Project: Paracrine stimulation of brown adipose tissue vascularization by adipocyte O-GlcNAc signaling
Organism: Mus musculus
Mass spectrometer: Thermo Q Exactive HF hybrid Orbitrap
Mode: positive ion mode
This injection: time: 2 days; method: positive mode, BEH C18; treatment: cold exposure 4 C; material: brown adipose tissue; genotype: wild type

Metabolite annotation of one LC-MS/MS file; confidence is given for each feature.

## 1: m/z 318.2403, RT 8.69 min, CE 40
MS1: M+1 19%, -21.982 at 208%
{"peaks": [[318.2402,100,"C18H33NNaO2+ (precursor)"],[112.0751,1,"C6H10NO+"],[100.0750,1,"C5H10NO+"]]}
Annotation?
Ion formula C18H33NNaO2+; adduct and structure open. Another ion of the same compound would help confirm this. (p = 0.97)

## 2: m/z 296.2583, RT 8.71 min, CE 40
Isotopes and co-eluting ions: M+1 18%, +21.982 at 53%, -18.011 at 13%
{"peaks": [[296.2585,39,"C18H34NO2+ (precursor)"],[279.2320,100,"C18H31O2+"],[261.2214,66,"C18H29O+"],[141.1277,61,"C9H17O+"],[121.1014,47,"C9H13+"],[95.0857,82,"C7H11+"],[81.0701,95,"C6H9+"],[71.0857,40,"C5H11+"],[67.0545,66,"C5H7+"],[57.0702,39,"C4H9+"]]}
Identity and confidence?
Ion formula C18H34NO2+; adduct and structure open. (p = 1.00)

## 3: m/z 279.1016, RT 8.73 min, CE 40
{"peaks": [[251.0704,14,"C16H11O3+"],[223.0756,15,"C15H11O2+"],[195.0809,9,"C14H11O+"],[178.0781,6],[167.0858,15,"C13H11+"],[149.0236,100,"C8H5O3+"],[95.0857,7],[81.0700,8,"C6H9+"],[67.0545,7,"C5H7+"],[57.0702,5]]}
Which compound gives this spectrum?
Ion formula C18H15O3+; adduct and structure open. (p = 0.98)

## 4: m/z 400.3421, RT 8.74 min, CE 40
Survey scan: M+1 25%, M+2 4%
{"peaks": [[400.3422,73,"C23H46NO4+ (precursor)"],[341.2688,7,"C20H37O4+"],[239.2368,1],[144.1022,3],[85.0286,100,"C4H5O2+"],[71.0857,1],[60.0811,8,"C3H10N+"],[57.0702,1],[57.0338,1]]}
What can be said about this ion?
Ion formula C23H46NO4+; adduct and structure open. Class: Fatty Acyls. (p = 1.00)

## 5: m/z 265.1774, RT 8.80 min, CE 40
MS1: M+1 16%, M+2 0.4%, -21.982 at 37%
{"peaks": [[265.1777,100,"C14H26NaO3+ (precursor)"],[135.9632,1],[107.0856,2,"C8H11+"],[95.0855,2,"C7H11+"],[91.0544,2,"C7H7+"],[81.0699,3,"C6H9+"],[79.0542,1,"C6H7+"],[69.0701,4,"C5H9+"],[67.0544,2,"C5H7+"],[57.0703,2,"C4H9+"]]}
Which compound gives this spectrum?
Ion formula C14H26NaO3+; adduct and structure open. Another ion of the same compound would help confirm this. (p = 0.96)

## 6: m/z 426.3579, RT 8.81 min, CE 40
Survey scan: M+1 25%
{"peaks": [[426.3578,79,"C25H48NO4+ (precursor)"],[367.2845,3],[144.1022,3],[95.0856,1],[85.0285,100,"C4H5O2+"],[83.0857,2],[81.0700,2],[69.0701,2],[60.0811,9,"C3H10N+"],[57.0338,2]]}
Annotation?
Ion formula C25H48NO4+; adduct and structure open. Class: Fatty Acyls. (p = 1.00)

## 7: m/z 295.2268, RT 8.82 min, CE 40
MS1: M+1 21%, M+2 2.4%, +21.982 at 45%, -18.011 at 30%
{"peaks": [[295.2255,60,"C18H31O3+ (precursor)"],[277.2163,100,"C18H29O2+"],[179.1433,72,"C12H19O+"],[99.0806,38,"C6H11O+"],[95.0857,38,"C7H11+"],[93.0700,45,"C7H9+"],[81.0700,39,"C6H9+"],[79.0544,36,"C6H7+"],[71.0857,45,"C5H11+"],[67.0544,38,"C5H7+"]]}
Annotation?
Ion C18H31O3+, likely [M+H]+ of C18H30O3; structure open. (p = 0.91)

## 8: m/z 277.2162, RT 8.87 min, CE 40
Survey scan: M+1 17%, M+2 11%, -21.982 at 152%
{"peaks": [[277.2161,100,"C18H29O2+ (precursor)"],[135.1169,17,"C10H15+"],[121.1014,17,"C9H13+"],[107.0856,26,"C8H11+"],[95.0856,17,"C7H11+"],[93.0700,45,"C7H9+"],[81.0700,27,"C6H9+"],[81.0336,15,"C5H5O+"],[79.0543,27,"C6H7+"],[67.0544,22,"C5H7+"]]}
What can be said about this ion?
Ion formula C18H29O2+; adduct and structure open. (p = 1.00)
